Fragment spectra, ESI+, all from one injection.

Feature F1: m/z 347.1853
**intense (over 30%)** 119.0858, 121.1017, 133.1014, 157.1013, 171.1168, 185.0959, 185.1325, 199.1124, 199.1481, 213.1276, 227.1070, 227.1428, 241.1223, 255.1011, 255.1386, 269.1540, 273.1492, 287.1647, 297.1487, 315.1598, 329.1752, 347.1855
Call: Fragment formulas: 315.1598 C19H23O4+, 287.1647 C18H23O3+, 273.1492 C17H21O3+, 269.1540 C18H21O2+, 255.1386 C17H19O2+, 227.1070 C15H15O2+. Ion formula C20H27O5+; adduct and structure open. (p = 1.00). Observed at 9.8 min.

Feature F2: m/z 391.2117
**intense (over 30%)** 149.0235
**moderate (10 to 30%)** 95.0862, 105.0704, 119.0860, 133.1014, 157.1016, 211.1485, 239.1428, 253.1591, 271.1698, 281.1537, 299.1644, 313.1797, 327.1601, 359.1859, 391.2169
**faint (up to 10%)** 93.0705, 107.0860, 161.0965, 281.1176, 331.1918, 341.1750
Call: Ion formula C22H31O6+; adduct and structure open. (p = 1.00). Observed at 9.8 min.

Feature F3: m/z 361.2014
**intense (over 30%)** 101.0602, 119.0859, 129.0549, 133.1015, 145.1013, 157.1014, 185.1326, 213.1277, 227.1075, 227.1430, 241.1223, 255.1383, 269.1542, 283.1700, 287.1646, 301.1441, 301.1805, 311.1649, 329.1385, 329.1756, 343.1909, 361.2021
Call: Ion formula C21H29O5+; adduct and structure open. (p = 1.00). Observed at 9.8 min.

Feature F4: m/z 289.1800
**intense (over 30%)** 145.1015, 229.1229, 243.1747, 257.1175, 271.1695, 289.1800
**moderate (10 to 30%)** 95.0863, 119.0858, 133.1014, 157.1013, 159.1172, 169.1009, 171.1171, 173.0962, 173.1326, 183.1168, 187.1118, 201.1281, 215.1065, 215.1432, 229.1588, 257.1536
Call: Fragment formulas: 271.1695 C18H23O2+, 243.1747 C17H23O+, 229.1229 C15H17O2+, 145.1015 C11H13+. Ion formula C18H25O3+; adduct and structure open. (p = 0.99). Observed at 9.8 min.

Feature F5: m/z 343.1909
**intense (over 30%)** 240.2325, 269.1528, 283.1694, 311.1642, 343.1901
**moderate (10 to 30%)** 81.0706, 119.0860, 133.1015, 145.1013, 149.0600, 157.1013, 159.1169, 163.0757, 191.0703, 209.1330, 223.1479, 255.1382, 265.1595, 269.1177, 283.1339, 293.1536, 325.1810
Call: Ion formula C21H27O4+; adduct and structure open. (p = 0.99). Observed at 9.9 min.

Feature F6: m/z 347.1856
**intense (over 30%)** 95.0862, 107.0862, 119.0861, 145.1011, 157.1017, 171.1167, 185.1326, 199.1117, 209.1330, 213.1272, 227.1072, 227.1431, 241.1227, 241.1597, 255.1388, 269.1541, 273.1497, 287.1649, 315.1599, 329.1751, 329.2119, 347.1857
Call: Ion formula C20H27O5+; adduct and structure open. (p = 1.00). Observed at 9.9 min.

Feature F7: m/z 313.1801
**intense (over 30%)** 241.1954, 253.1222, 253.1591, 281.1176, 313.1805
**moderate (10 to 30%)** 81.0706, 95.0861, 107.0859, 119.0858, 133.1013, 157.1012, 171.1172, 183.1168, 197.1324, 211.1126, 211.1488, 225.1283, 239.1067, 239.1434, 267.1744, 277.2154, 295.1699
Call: Ion formula C20H25O3+; adduct and structure open. (p = 0.99). Observed at 9.9 min.

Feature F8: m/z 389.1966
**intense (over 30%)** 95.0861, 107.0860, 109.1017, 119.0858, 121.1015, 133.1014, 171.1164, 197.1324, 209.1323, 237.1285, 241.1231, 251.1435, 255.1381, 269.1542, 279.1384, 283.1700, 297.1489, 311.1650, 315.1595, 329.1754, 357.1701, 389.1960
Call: Ion formula C22H29O6+; adduct and structure open. (p = 1.00). Observed at 9.9 min.

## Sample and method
Source given for the study: environmental samples
Instrument: Q Exactive
Preparation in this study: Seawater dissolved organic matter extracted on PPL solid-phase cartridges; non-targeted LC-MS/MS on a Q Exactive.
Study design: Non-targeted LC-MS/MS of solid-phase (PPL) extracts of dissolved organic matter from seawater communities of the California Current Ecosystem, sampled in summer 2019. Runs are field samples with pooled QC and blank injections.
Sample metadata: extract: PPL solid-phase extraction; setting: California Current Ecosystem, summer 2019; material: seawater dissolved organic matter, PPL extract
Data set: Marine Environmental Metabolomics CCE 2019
